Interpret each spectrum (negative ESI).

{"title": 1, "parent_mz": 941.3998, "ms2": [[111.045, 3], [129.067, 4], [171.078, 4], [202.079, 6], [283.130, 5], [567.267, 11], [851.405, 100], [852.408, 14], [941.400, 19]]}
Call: No annotation.

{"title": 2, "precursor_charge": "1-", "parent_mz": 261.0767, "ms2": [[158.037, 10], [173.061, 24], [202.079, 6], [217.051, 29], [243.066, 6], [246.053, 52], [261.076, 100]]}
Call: Composition C14H13O5-; not identified further.
Assigned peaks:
  261.076 C14H13O5- precursor
  246.053 C13H10O5-•
  243.066 C14H11O4- (H2O lost)
  217.051 C12H9O4- (C2H4O lost)
  173.061 C11H9O2- (C3H4O3 lost)
  158.037 C10H6O2-•

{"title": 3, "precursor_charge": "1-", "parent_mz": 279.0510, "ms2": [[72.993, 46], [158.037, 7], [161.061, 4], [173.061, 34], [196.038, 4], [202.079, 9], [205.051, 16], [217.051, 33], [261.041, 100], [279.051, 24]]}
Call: Composition C13H11O7-; not identified further.
Assigned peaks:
  279.051 C13H11O7- precursor
  261.041 C13H9O6- (H2O lost)
  217.051 C12H9O4- (CH2O3 lost)
  205.051 C11H9O4- (C2H2O3 lost)
  173.061 C11H9O2-
  72.993 C2HO3-

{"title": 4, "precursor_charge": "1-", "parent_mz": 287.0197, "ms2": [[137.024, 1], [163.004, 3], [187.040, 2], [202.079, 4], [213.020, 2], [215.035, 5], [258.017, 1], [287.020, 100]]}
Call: Composition C14H7O7-; not identified further.
Assigned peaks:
  287.020 C14H7O7- precursor
  215.035 C12H7O4- (C2O3 lost)
  187.040 C11H7O3- (C3O4 lost)

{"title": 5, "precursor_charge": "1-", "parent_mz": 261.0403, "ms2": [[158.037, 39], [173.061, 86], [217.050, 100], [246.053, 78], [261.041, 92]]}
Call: C13H9O6-; most likely C13H10O6 as [M-H]-. No structure assigned.
Candidates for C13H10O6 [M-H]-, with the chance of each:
  2-(4-methoxyphenyl)furan-3,4-dicarboxylic acid, COc1ccc(-c2occ(C(=O)O)c2C(=O)O)cc1, p=44%
  other, p=56%
Assigned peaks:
  261.041 C13H9O6- precursor
  217.050 C12H9O4- (CO2 lost)
  173.061 C11H9O2- (C2O4 lost)
  158.037 C10H6O2-•
